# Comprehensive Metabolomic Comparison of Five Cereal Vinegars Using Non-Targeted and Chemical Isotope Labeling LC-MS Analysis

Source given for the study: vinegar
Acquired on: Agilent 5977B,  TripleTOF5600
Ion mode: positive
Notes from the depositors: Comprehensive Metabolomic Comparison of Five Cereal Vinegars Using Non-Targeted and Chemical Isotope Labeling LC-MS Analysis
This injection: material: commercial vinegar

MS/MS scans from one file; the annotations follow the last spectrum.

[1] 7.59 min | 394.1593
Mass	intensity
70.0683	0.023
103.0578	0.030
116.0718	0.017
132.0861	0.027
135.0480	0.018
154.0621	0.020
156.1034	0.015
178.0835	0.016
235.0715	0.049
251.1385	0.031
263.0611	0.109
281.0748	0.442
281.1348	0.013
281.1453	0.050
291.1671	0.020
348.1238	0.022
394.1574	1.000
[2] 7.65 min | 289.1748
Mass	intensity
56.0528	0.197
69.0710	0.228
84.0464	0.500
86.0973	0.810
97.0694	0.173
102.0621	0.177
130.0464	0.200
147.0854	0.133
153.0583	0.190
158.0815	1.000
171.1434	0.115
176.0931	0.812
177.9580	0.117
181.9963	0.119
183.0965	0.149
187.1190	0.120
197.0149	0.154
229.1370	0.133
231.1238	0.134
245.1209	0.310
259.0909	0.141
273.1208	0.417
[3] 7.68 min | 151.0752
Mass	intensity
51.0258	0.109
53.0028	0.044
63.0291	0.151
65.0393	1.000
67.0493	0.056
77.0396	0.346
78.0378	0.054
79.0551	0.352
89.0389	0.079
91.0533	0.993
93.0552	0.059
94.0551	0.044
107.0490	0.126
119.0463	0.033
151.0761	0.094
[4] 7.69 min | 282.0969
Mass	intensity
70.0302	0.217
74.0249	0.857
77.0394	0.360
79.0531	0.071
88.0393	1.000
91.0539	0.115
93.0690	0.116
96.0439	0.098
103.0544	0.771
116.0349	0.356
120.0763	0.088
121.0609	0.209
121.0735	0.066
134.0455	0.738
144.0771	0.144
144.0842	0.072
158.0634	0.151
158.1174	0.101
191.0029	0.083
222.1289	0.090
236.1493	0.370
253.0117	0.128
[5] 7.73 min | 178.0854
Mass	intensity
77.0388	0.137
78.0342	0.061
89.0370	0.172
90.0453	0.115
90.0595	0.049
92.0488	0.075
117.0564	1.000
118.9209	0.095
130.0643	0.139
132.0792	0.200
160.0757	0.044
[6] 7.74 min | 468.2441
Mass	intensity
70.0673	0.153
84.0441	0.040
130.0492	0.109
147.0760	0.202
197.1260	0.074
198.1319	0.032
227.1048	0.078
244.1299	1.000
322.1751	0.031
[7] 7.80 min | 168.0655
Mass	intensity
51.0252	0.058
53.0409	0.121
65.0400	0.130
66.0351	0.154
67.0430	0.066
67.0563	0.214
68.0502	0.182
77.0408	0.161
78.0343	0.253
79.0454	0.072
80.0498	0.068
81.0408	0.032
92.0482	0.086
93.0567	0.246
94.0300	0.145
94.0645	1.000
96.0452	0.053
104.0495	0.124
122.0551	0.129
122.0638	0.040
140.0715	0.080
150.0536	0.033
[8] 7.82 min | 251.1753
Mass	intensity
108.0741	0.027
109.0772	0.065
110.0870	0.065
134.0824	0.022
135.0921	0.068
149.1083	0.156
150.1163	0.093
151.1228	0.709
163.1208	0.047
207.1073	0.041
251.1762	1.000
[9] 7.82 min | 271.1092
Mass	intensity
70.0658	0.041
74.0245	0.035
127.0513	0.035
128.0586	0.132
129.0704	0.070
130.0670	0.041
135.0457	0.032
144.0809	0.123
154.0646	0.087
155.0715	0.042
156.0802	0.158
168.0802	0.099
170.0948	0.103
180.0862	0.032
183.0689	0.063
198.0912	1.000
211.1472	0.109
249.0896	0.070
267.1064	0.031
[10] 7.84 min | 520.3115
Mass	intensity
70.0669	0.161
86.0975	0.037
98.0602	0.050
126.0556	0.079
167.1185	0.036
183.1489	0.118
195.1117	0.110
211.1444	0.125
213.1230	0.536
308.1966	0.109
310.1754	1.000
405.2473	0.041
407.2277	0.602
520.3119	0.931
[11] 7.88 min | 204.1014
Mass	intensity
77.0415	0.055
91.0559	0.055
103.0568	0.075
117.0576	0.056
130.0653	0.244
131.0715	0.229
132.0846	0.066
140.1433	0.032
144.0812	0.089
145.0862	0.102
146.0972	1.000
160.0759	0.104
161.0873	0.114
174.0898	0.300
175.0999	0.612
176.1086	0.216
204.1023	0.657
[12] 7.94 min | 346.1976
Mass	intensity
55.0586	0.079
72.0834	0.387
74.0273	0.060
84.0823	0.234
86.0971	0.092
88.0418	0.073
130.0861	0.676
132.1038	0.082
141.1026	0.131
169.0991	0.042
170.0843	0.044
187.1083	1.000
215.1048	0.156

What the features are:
1 (394.1593): The ion is C16H25N3NaO7+. Likely class: Carboxylic acids and derivatives. This ion alone may not settle the call.
Annotated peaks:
- 394.1574 precursor
- 291.1671 C14H24N2NaO3+
- 281.0748 C10H14N2NaO6+
- 235.0715 C11H11N2O4+
2 (289.1748): C13H25N2O5+; most likely C13H24N2O5 as [M+H]+. No structure assigned. Likely class: Carboxylic acids and derivatives.
Annotated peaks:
- 231.1238 C11H19O5+
- 183.0965 C5H15N2O5+
- 176.0931 C7H14NO4+
- 158.0815 C7H12NO3+
- 153.0583 C11H7N+•
- 86.0973 C5H12N+
- 69.0710 C5H9+
Possible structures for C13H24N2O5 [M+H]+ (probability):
- CCOC(=O)CCC(NC(=O)C(N)CC(C)C)C(=O)O (in silico) 11%
- none of these 89%
3 (151.0752): The ion is C9H11O2+.
Annotated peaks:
- 151.0761 precursor
- 107.0490 C7H7O+
- 91.0533 C7H7+
- 89.0389 C7H5+
- 79.0551 C6H7+
- 77.0396 C6H5+
- 65.0393 C5H5+
- 53.0028 C3HO+
4 (282.0969): C13H16NO6+; most likely C13H15NO6 as [M+H]+. No structure assigned. Likely class: Carboxylic acids and derivatives.
Annotated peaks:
- 134.0455 C4H8NO4+
- 116.0349 C4H6NO3+
- 103.0544 C8H7+
- 96.0439 C5H6NO+
- 93.0690 C7H9+
- 91.0539 C7H7+
- 88.0393 C3H6NO2+
- 77.0394 C6H5+
- 74.0249 C2H4NO2+
Possible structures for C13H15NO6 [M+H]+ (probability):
- O=C(O)CC(NC(=O)C(O)Cc1ccccc1)C(=O)O (in silico) 11%
- 2-[3-(2-hydroxyphenyl)propanoylamino]butanedioic acid, O=C(O)CC(NC(=O)CCc1ccccc1O)C(=O)O 3%
- O=C(O)CC(NC(=O)CCc1ccc(O)cc1)C(=O)O (in silico) 3%
- none of these 83%
5 (178.0854): C10H12NO2+; most likely C10H11NO2 as [M+H]+. No structure assigned. Likely class: Pyridines and derivatives.
Annotated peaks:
- 160.0757 C10H10NO+
- 130.0643 C9H8N+
- 117.0564 C8H7N+•
- 92.0488 C6H6N+
- 78.0342 C5H4N+
- 77.0388 C6H5+
Possible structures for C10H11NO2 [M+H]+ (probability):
- 5,6,7,8-tetrahydroquinoline-8-carboxylic acid, O=C(O)C1CCCc2cccnc21 15%
- none of these 85%
6 (468.2441): C21H34N5O7+; most likely C21H33N5O7 as [M+H]+. No structure assigned. Likely class: Polypeptides.
Annotated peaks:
- 244.1299 C10H18N3O4+
- 197.1260 C5H17N4O4+
- 147.0760 C5H11N2O3+
- 130.0492 C5H8NO3+
- 84.0441 C4H6NO+
Possible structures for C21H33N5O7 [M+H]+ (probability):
- CCC(C)C(NC(=O)C1CCC(=O)N1)C(=O)N1CCCC1C(=O)NC(CCC(N)=O)C(=O)O (in silico) 13%
- CC(C)CC(NC(=O)C1CCC(=O)N1)C(=O)N1CCCC1C(=O)NC(CCC(N)=O)C(=O)O (in silico) 5%
- none of these 82%
7 (168.0655): The ion is C8H10NO3+.
Annotated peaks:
- 140.0715 C7H10NO2+
- 104.0495 C7H6N+
- 96.0452 C5H6NO+
- 94.0645 C6H8N+
- 94.0300 C5H4NO+
- 93.0567 C6H7N+•
- 80.0498 C5H6N+
- 78.0343 C5H4N+
- 68.0502 C4H6N+
- 66.0351 C4H4N+
8 (251.1753): The ion is C14H23N2O2+.
Annotated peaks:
- 251.1762 precursor
- 151.1228 C9H15N2+
- 150.1163 C9H14N2+•
- 149.1083 C9H13N2+
- 135.0921 C8H11N2+
- 109.0772 C6H9N2+
9 (271.1092): C15H15N2O3+; most likely C15H14N2O3 as [M+H]+. No structure assigned.
Annotated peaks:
- 198.0912 C13H12NO+
- 168.0802 C12H10N+
- 156.0802 C11H10N+
- 155.0715 C8H11O3+
- 154.0646 C11H8N+
- 144.0809 C10H10N+
- 129.0704 C10H9+
- 70.0658 C4H8N+
10 (520.3115): C26H42N5O6+; most likely C26H41N5O6 as [M+H]+. No structure assigned. Likely class: Polypeptides.
Annotated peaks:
- 520.3119 precursor
- 407.2277 C20H31N4O5+
- 310.1754 C15H24N3O4+
- 308.1966 C16H26N3O3+
- 213.1230 C10H17N2O3+
- 211.1444 C11H19N2O2+
- 183.1489 C10H19N2O+
- 126.0556 C6H8NO2+
- 98.0602 C5H8NO+
Possible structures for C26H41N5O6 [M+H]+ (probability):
- CCC(C)C(N)C(=O)N1CCCC1C(=O)N1CCCC1C(=O)N1CCCC1C(=O)N1CCCC1C(=O)O (in silico) 12%
- CC(C)CC(N)C(=O)N1CCCC1C(=O)N1CCCC1C(=O)N1CCCC1C(=O)N1CCCC1C(=O)O (in silico) 8%
- none of these 80%
11 (204.1014): The ion is C12H14NO2+.
Annotated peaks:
- 204.1023 precursor
- 175.0999 C11H13NO+•
- 160.0759 C10H10NO+
- 146.0972 C10H12N+
- 144.0812 C10H10N+
- 130.0653 C9H8N+
12 (346.1976): C15H28N3O6+; most likely C15H27N3O6 as [M+H]+. No structure assigned.
Annotated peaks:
- 215.1048 C12H13N3O+•
- 187.1083 C8H15N2O3+
- 141.1026 C7H13N2O+
- 130.0861 C6H12NO2+
- 86.0971 C5H12N+
